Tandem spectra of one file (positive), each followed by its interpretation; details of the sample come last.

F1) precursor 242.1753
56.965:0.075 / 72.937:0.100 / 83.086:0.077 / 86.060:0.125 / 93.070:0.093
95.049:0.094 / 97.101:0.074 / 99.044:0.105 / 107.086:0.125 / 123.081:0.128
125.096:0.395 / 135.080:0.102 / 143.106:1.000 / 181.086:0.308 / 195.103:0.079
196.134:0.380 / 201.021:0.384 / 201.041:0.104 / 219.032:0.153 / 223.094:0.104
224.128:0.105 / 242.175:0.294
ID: Composition C13H24NO3+; not identified further. Estimated probability 0.93. RT 107 s.
Peak assignments: 83.086 C6H11+ | 86.060 C4H8NO+ | 93.070 C7H9+ | 95.049 C6H7O+ | 97.101 C7H13+ | 99.044 C5H7O2+ | 107.086 C8H11+ | 143.106 C8H15O2+ | 196.134 C11H18NO2+ | 242.175 C13H24NO3+ precursor

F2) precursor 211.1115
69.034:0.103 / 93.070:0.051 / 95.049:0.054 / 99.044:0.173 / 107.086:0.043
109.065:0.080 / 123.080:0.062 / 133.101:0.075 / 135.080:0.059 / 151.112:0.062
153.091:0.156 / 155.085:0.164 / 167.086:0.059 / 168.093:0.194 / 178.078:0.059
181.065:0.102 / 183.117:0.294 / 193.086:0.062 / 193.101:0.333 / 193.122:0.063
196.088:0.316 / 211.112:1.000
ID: Composition C15H15O+; not identified further. Estimated probability 1.00. RT 154 s.
Peak assignments: 69.034 C4H5O+ | 93.070 C7H9+ | 95.049 C6H7O+ | 107.086 C8H11+ | 109.065 C7H9O+ | 135.080 C9H11O+ | 155.085 C12H11+ | 167.086 C13H11+ | 168.093 C13H12+• | 178.078 C14H10+• | 181.065 C13H9O+ | 183.117 C14H15+ | 193.101 C15H13+ | 196.088 C14H12O+• | 211.112 C15H15O+ precursor

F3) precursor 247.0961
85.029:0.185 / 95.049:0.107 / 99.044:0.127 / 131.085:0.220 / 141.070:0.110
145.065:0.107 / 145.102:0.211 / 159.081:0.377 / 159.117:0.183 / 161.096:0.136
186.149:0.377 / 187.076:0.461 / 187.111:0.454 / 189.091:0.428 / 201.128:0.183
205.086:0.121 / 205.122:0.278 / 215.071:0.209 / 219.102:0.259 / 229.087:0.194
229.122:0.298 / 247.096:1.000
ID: Composition C14H15O4+; not identified further. Estimated probability 1.00. RT 146 s.
Peak assignments: 85.029 C4H5O2+ | 95.049 C6H7O+ | 99.044 C5H7O2+ | 131.085 C10H11+ | 141.070 C11H9+ | 145.065 C10H9O+ | 145.102 C11H13+ | 159.081 C11H11O+ | 159.117 C12H15+ | 161.096 C11H13O+ | 187.076 C12H11O2+ | 189.091 C12H13O2+ | 205.086 C12H13O3+ | 215.071 C13H11O3+ | 219.102 C13H15O3+ | 229.087 C14H13O3+ | 247.096 C14H15O4+ precursor

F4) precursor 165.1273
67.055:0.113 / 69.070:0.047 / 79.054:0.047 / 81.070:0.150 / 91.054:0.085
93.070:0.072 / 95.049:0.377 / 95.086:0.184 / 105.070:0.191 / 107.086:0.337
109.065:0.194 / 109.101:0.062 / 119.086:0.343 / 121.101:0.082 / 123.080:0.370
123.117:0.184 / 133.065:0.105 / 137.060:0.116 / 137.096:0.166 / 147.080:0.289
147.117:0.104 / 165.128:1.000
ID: Composition C11H17O+; not identified further. Estimated probability 1.00. RT 143 s.
Peak assignments: 67.055 C5H7+ | 69.070 C5H9+ | 79.054 C6H7+ | 81.070 C6H9+ | 91.054 C7H7+ | 93.070 C7H9+ | 95.049 C6H7O+ | 95.086 C7H11+ | 105.070 C8H9+ | 107.086 C8H11+ | 109.065 C7H9O+ | 109.101 C8H13+ | 119.086 C9H11+ | 121.101 C9H13+ | 123.117 C9H15+ | 137.096 C9H13O+ | 147.117 C11H15+ | 165.128 C11H17O+ precursor

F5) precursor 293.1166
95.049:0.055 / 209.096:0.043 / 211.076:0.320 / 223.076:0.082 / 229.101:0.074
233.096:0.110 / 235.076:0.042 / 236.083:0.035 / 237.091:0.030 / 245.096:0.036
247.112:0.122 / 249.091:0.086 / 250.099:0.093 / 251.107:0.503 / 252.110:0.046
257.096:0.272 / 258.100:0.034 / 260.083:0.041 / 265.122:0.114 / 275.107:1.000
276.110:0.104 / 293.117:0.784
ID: Composition C19H17O3+; not identified further. Estimated probability 1.00. RT 136 s.
Peak assignments: 95.049 C6H7O+ | 209.096 C15H13O+ | 211.076 C14H11O2+ | 223.076 C15H11O2+ | 229.101 C18H13+ | 233.096 C17H13O+ | 235.076 C16H11O2+ | 247.112 C18H15O+ | 249.091 C17H13O2+ | 251.107 C17H15O2+ | 257.096 C19H13O+ | 265.122 C18H17O2+ | 275.107 C19H15O2+ | 293.117 C19H17O3+ precursor

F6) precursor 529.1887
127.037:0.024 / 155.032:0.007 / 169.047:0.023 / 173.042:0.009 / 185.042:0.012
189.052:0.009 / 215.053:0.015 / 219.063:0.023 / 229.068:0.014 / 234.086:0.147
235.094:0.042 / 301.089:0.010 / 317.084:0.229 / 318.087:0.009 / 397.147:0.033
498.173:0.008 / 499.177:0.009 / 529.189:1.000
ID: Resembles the [M+Na]+ spectrum of a known compound (COc1cc(OC2OC(COC3OCC(O)(CO)C3O)C(O)C(O)C2O)cc(OC)c1O, m/z 487.1422); the precursor differs by +C3H6. Likely C22H34O13, observed as [M+Na]+. Treat the relationship as a lead only. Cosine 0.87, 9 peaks. RT 121 s.
Peak assignments: 127.037 C4H8NaO3+ | 219.063 C10H12NaO4+ | 234.086 C11H15NaO4+• | 235.094 C11H16NaO4+ | 301.089 C11H18NaO8+ | 317.084 C11H18NaO9+ | 397.147 C17H26NaO9+ | 499.177 C21H32NaO12+ | 529.189 C22H34NaO13+ precursor

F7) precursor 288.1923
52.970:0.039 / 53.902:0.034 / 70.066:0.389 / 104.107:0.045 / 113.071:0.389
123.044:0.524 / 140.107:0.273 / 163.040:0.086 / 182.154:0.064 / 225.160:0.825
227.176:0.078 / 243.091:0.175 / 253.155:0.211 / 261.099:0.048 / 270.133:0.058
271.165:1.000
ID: Composition C13H26N3O4+; not identified further. Estimated probability 0.94. RT 107 s.
Peak assignments: 70.066 C4H8N+ | 104.107 C5H14NO+ | 113.071 C5H9N2O+ | 123.044 C7H7O2+ | 140.107 C8H14NO+ | 182.154 C11H20NO+ | 225.160 C12H21N2O2+ | 227.176 C12H23N2O2+ | 253.155 C13H21N2O3+ | 271.165 C13H23N2O4+

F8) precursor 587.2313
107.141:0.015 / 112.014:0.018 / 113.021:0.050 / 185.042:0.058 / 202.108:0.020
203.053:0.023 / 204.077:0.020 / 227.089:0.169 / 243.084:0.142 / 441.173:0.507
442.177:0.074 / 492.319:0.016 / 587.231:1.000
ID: Likely formula C25H40O14 ([M+Na]+, ion C25H40NaO14+). Estimated probability 0.97. RT 141 s.
Peak assignments: 113.021 C3H6NaO3+ | 185.042 C6H10NaO5+ | 203.053 C6H12NaO6+ | 227.089 C9H16NaO5+ | 243.084 C9H16NaO6+ | 441.173 C19H30NaO10+ | 587.231 C25H40NaO14+ precursor

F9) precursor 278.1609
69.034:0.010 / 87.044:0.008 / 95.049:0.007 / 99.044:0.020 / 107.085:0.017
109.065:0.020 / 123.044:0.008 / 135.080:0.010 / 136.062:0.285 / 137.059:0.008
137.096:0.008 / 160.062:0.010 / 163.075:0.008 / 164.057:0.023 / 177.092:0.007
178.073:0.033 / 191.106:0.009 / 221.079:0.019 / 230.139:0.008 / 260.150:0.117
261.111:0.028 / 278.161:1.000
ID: Best ion formula, uncertain: C13H20N5O2+. Estimated probability 0.51. RT 140 s.
Peak assignments: 99.044 C5H7O2+ | 107.085 C8H11+ | 109.065 C7H9O+ | 136.062 C5H6N5+ | 164.057 C6H6N5O+ | 178.073 C7H8N5O+ | 260.150 C13H18N5O+ | 278.161 C13H20N5O2+ precursor

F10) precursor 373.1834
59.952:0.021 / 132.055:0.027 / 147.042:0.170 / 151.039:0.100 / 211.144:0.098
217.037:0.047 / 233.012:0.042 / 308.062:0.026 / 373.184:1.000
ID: Unknown. RT 114 s.

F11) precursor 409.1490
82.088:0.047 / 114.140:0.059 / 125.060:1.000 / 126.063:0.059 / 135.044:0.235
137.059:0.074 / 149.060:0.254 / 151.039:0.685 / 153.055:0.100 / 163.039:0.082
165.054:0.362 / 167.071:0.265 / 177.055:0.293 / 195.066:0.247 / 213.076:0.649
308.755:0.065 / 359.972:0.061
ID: Likely formula C20H24O9 ([M+H]+, ion C20H25O9+). Estimated probability 0.87. RT 118 s.
Peak assignments: 125.060 C7H9O2+ | 135.044 C8H7O2+ | 137.059 C8H9O2+ | 149.060 C9H9O2+ | 151.039 C8H7O3+ | 153.055 C8H9O3+ | 163.039 C9H7O3+ | 165.054 C9H9O3+ | 167.071 C9H11O3+ | 177.055 C10H9O3+ | 195.066 C10H11O4+ | 213.076 C10H13O5+
Candidates for C20H24O9 [M+H]+, with the chance of each: COc1cc(C(=O)C(CO)Oc2ccc(C(O)C(O)CO)cc2OC)ccc1O (in silico), p=8% | COc1cc(C(O)C(CO)Oc2c(OC)cc(C(=O)CO)cc2OC)ccc1O, p=3% | something else, p=89%

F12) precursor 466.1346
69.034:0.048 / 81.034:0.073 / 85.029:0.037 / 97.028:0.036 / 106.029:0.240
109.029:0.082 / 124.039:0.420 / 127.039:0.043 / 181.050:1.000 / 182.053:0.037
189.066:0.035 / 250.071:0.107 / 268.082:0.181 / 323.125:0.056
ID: Likely formula C21H23NO11 ([M+H]+, ion C21H24NO11+). Estimated probability 0.99. RT 140 s.
Peak assignments: 69.034 C4H5O+ | 81.034 C5H5O+ | 106.029 C6H4NO+ | 109.029 C6H5O2+ | 124.039 C6H6NO2+ | 127.039 C6H7O3+ | 181.050 C9H9O4+ | 250.071 C12H12NO5+ | 268.082 C12H14NO6+

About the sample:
Instrument: Q Exactive
This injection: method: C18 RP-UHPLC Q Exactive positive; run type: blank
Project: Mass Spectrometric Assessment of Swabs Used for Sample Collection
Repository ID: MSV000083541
